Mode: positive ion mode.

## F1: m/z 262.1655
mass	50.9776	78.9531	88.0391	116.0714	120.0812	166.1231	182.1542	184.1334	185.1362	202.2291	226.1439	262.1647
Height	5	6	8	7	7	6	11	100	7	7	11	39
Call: Ion C12H24NO5+, likely [M+H]+ of C12H23NO5; structure open. Confidence 0.96. It comes off at 2.2 min.
Peak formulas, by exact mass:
  262.1647 precursor
  226.1439 C12H20NO3+
  184.1334 C10H18NO2+
  182.1542 C11H20NO+
  166.1231 C10H16NO+
  120.0812 C8H10N+
  116.0714 C5H10NO2+
  88.0391 C3H6NO2+

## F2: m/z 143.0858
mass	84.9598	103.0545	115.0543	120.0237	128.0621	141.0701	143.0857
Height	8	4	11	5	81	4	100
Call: The ion is C11H11+. Confidence 1.00. It comes off at 2.8 min.
Peak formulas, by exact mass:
  143.0857 precursor
  128.0621 C10H8+•
  115.0543 C9H7+
  103.0545 C8H7+

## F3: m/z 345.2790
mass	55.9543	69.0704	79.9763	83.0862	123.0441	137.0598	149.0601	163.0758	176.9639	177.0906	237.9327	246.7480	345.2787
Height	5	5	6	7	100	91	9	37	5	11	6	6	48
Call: The ion is C23H37O2+. Confidence 1.00. It comes off at 6.9 min.
Peak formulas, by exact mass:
  345.2787 precursor
  177.0906 C11H13O2+
  163.0758 C10H11O2+
  149.0601 C9H9O2+
  137.0598 C8H9O2+
  123.0441 C7H7O2+
  83.0862 C6H11+
  69.0704 C5H9+

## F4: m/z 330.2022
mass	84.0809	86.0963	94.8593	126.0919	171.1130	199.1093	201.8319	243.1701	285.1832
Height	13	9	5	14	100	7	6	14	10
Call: The ion is C15H28N3O5+. Confidence 0.92. It comes off at 3.7 min.
Peak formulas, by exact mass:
  243.1701 C12H23N2O3+
  171.1130 C8H15N2O2+
  126.0919 C7H12NO+
  86.0963 C5H12N+
  84.0809 C5H10N+

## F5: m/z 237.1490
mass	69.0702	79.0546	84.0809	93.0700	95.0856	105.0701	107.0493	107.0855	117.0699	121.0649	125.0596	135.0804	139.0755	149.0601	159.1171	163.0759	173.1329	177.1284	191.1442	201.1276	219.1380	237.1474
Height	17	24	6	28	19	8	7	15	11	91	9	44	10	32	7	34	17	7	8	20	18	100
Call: The ion is C14H21O3+. Confidence 1.00. It comes off at 2.3 min.
Peak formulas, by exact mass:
  237.1474 precursor
  219.1380 C14H19O2+
  201.1276 C14H17O+
  191.1442 C13H19O+
  177.1284 C12H17O+
  173.1329 C13H17+
  163.0759 C10H11O2+
  159.1171 C12H15+
  149.0601 C9H9O2+
  139.0755 C8H11O2+
  135.0804 C9H11O+
  125.0596 C7H9O2+
  121.0649 C8H9O+
  117.0699 C9H9+
  107.0855 C8H11+
  107.0493 C7H7O+
  105.0701 C8H9+
  95.0856 C7H11+
  93.0700 C7H9+
  79.0546 C6H7+
  69.0702 C5H9+

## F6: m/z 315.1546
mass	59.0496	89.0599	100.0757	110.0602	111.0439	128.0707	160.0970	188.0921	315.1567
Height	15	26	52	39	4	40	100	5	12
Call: Precursor ion composition C14H23N2O6+; no structure assigned. It comes off at 3.3 min.
Peak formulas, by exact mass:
  315.1567 precursor
  188.0921 C8H14NO4+
  160.0970 C7H14NO3+
  128.0707 C6H10NO2+
  111.0439 C6H7O2+
  110.0602 C6H8NO+
  100.0757 C5H10NO+
  89.0599 C4H9O2+
  59.0496 C3H7O+

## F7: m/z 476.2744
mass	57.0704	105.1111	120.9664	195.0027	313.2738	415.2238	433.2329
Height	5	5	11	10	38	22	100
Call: [M+Na]+ of LPE 16:0, C21H44NO7P; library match, given at the level the spectrum supports. Belongs to lysophosphatidylethanolamine. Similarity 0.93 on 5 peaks. It comes off at 6.2 min.
Peak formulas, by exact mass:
  433.2329 C19H39NaO7P+
  415.2238 C19H37NaO6P+
  313.2738 C19H37O3+
  195.0027 C3H9NaO6P+

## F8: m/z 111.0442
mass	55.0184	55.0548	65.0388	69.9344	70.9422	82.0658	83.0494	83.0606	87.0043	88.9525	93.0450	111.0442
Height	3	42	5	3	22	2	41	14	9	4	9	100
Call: The ion is C6H7O2+. Confidence 1.00. It comes off at 2.5 min.
Peak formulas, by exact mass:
  111.0442 precursor
  83.0494 C5H7O+
  65.0388 C5H5+
  55.0548 C4H7+
  55.0184 C3H3O+

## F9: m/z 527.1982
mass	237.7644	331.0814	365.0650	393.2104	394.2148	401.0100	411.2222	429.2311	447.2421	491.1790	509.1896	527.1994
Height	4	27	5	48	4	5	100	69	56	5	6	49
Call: Unassigned. It comes off at 4.3 min.

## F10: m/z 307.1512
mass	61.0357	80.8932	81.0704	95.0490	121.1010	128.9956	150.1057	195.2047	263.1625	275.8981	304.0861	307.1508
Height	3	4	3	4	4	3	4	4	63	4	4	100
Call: The ion is C15H24NaO5+. Confidence 0.91. It comes off at 3.0 min.
Peak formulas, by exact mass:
  307.1508 precursor
  263.1625 C14H24NaO3+
  121.1010 C9H13+
  95.0490 C6H7O+
  81.0704 C6H9+

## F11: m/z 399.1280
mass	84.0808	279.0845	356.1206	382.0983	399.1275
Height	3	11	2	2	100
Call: Best structure, with high confidence: Riboflavin, Cc1cc2nc3c(=O)[nH]c(=O)nc-3n(CC(O)C(O)C(O)CO)c2cc1C (C17H20N4O6, [M+Na]+). Confidence 0.99. It comes off at 2.5 min.
Peak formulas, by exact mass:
  399.1275 precursor
  356.1206 C16H19N3NaO5+
  84.0808 C5H10N+
Structure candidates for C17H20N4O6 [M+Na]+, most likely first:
  Riboflavin, Cc1cc2nc3c(=O)[nH]c(=O)nc-3n(CC(O)C(O)C(O)CO)c2cc1C, p=99%
  something else, p=1%

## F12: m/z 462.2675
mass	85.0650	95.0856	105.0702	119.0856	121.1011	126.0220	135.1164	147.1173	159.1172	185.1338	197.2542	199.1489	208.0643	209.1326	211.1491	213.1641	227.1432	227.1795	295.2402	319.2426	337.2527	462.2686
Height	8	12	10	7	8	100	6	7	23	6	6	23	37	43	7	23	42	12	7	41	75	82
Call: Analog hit: taurohyocholic acid | CC(CCC(=O)NCCS(=O)(=O)O)C1CCC2C3C(O)C(O)C4CC(O)CCC4(C)C3CCC12C | [M+H-2H2O]+ | delta -18.0106 | -H2O. Ion formula C26H40NO4S+. The scaffold is a hypothesis. It comes off at 7.4 min.
Peak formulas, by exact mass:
  462.2686 precursor
  337.2527 C24H33O+
  319.2426 C24H31+
  227.1795 C17H23+
  227.1432 C16H19O+
  213.1641 C16H21+
  209.1326 C16H17+
  208.0643 C7H14NO4S+
  199.1489 C15H19+
  159.1172 C12H15+
  147.1173 C11H15+
  135.1164 C10H15+
  126.0220 C2H8NO3S+
  121.1011 C9H13+
  119.0856 C9H11+
  105.0702 C8H9+
  95.0856 C7H11+
  85.0650 C5H9O+

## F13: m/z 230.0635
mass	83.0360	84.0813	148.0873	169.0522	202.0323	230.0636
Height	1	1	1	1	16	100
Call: Ion formula probably C13H12NOS+. Confidence 0.66. It comes off at 5.2 min.
Peak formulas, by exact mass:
  230.0636 precursor
  202.0323 C11H8NOS+
Structure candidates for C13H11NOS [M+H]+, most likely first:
  5-(4-ethoxyphenyl)thiophene-2-carbonitrile, CCOc1ccc(-c2ccc(C#N)s2)cc1, p=19%
  CCN1C(=O)c2cccc3c(S)ccc1c23 (in silico), p=5%
  something else, p=76%

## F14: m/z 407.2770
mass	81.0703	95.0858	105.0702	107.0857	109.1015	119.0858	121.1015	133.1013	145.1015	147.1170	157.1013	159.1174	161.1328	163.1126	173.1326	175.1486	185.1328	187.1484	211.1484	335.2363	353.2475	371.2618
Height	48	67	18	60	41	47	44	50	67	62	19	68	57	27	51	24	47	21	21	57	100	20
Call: The ion is best explained as C24H39O5+. It comes off at 4.9 min.
Peak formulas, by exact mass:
  353.2475 C24H33O2+
  335.2363 C24H31O+
  211.1484 C16H19+
  187.1484 C14H19+
  185.1328 C14H17+
  175.1486 C13H19+
  173.1326 C13H17+
  163.1126 C11H15O+
  161.1328 C12H17+
  159.1174 C12H15+
  157.1013 C12H13+
  147.1170 C11H15+
  145.1015 C11H13+
  133.1013 C10H13+
  121.1015 C9H13+
  119.0858 C9H11+
  109.1015 C8H13+
  107.0857 C8H11+
  105.0702 C8H9+
  95.0858 C7H11+
  81.0703 C6H9+

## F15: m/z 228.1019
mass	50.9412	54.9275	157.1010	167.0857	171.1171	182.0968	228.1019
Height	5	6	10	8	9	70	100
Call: Ion C14H14NO2+, likely [M+H]+ of C14H13NO2; structure open. Confidence 0.90. It comes off at 3.7 min.
Peak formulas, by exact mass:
  228.1019 precursor
  182.0968 C13H12N+
  167.0857 C13H11+
  157.1010 C12H13+

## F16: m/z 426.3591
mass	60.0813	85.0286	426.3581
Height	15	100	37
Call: CAR 18:1, C25H47NO4, [M+H]+; acylcarnitine by its class-specific fragments. It comes off at 6.9 min.
Peak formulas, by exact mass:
  426.3581 precursor
  85.0286 C4H5O2+
  60.0813 C3H10N+

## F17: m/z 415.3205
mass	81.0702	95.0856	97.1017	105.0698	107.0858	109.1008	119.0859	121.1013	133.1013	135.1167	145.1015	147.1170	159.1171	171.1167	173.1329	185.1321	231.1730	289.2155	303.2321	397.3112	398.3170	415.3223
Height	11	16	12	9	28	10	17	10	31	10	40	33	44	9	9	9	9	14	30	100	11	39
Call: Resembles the [M+H-2H2O]+ spectrum of a known compound (CC(CCCC(CO)C(=O)O)C1CCC2C3C(O)CC4CC(O)CCC4(C)C3CC(O)C12C, m/z 431.3156); the precursor differs by -O. Ion formula C27H43O3+. The formula is firmer than the structure. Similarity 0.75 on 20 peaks. It comes off at 5.8 min.
Peak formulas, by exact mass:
  415.3223 precursor
  397.3112 C27H41O2+
  303.2321 C20H31O2+
  289.2155 C19H29O2+
  185.1321 C14H17+
  173.1329 C13H17+
  171.1167 C13H15+
  159.1171 C12H15+
  147.1170 C11H15+
  145.1015 C11H13+
  135.1167 C10H15+
  133.1013 C10H13+
  121.1013 C9H13+
  119.0859 C9H11+
  109.1008 C8H13+
  107.0858 C8H11+
  105.0698 C8H9+
  95.0856 C7H11+

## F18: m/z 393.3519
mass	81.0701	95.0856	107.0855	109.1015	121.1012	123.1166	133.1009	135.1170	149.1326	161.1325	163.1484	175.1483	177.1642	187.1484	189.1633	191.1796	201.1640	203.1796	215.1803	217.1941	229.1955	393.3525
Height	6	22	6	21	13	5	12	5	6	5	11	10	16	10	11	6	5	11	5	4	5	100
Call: The ion is C29H45+. Confidence 1.00. It comes off at 7.9 min.
Peak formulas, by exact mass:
  393.3525 precursor
  229.1955 C17H25+
  215.1803 C16H23+
  203.1796 C15H23+
  201.1640 C15H21+
  191.1796 C14H23+
  189.1633 C14H21+
  187.1484 C14H19+
  177.1642 C13H21+
  175.1483 C13H19+
  163.1484 C12H19+
  161.1325 C12H17+
  149.1326 C11H17+
  135.1170 C10H15+
  133.1009 C10H13+
  123.1166 C9H15+
  121.1012 C9H13+
  109.1015 C8H13+
  107.0855 C8H11+
  95.0856 C7H11+
  81.0701 C6H9+

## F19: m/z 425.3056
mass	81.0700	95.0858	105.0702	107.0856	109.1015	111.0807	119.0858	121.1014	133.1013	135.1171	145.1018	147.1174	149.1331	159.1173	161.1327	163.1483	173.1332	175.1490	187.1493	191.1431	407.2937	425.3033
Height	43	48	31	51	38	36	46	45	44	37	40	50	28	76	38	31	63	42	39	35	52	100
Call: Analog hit: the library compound | COC(=O)C1(C)CCC2(C)CCC3(C)C(=C2C1)CC(=O)C1C2(C)CCC(=O)C(C)(C)C2CCC13C | [M+H]+ | delta -58.0419 | -C3H6O. Ion C28H41O3+, neutral C28H40O3. Treat the relationship as a lead only. It comes off at 4.9 min.
Peak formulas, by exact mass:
  425.3033 precursor
  407.2937 C28H39O2+
  187.1493 C14H19+
  175.1490 C13H19+
  173.1332 C13H17+
  163.1483 C12H19+
  161.1327 C12H17+
  159.1173 C12H15+
  149.1331 C11H17+
  147.1174 C11H15+
  145.1018 C11H13+
  135.1171 C10H15+
  133.1013 C10H13+
  121.1014 C9H13+
  119.0858 C9H11+
  109.1015 C8H13+
  107.0856 C8H11+
  105.0702 C8H9+
  95.0858 C7H11+
  81.0700 C6H9+

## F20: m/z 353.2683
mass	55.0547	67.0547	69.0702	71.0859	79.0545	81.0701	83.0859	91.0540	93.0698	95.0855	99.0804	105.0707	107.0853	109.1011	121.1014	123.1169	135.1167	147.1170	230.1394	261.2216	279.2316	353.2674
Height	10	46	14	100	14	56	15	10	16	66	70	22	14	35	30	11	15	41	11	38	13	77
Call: The ion is C21H37O4+. Confidence 1.00. It comes off at 6.3 min.
Peak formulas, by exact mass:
  353.2674 precursor
  279.2316 C18H31O2+
  261.2216 C18H29O+
  147.1170 C11H15+
  135.1167 C10H15+
  123.1169 C9H15+
  121.1014 C9H13+
  109.1011 C8H13+
  107.0853 C8H11+
  105.0707 C8H9+
  99.0804 C6H11O+
  95.0855 C7H11+
  93.0698 C7H9+
  91.0540 C7H7+
  83.0859 C6H11+
  81.0701 C6H9+
  79.0545 C6H7+
  71.0859 C5H11+
  69.0702 C5H9+
  67.0547 C5H7+
  55.0547 C4H7+

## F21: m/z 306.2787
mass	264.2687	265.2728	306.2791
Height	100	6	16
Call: Ion formula probably C20H36NO+. Confidence 0.74. It comes off at 6.8 min.
Peak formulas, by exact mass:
  306.2791 precursor
  264.2687 C18H34N+

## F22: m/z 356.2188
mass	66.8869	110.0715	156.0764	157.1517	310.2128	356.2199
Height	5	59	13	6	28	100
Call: The ion is C17H30N3O5+. Class: Carboxylic acids and derivatives. Confidence 0.98. It comes off at 2.0 min.
Peak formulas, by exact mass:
  356.2199 precursor
  310.2128 C16H28N3O3+
  156.0764 C6H10N3O2+
  110.0715 C5H8N3+
Structure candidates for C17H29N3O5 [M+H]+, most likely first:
  N(alpha)-acetyl-N(tele)-(1,4-dihydroxynonan-3-yl)-histidine, CCCCCC(O)C(CCO)n1cnc(CC(NC(C)=O)C(=O)O)c1, p=11%
  COC(CCCCCCCC(=O)NC(Cc1cnc[nH]1)C(=O)O)OC (in silico), p=4%
  something else, p=85%

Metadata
Organism: Mus musculus
Instrument: Q Exactive
Latitude and longitude as deposited: 40.10 N, 107.25 W
Social defeat: SHC
Time: day 62
Method: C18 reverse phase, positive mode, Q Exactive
Setting: chronic disruption of rhythms
Treatment: vehicle (borate-buffered saline)
Material: feces
Strain: C57BL/6N
Project: ONR Primary - Stool
Keywords: GNPS, stool, sleep, metabolomics
MassIVE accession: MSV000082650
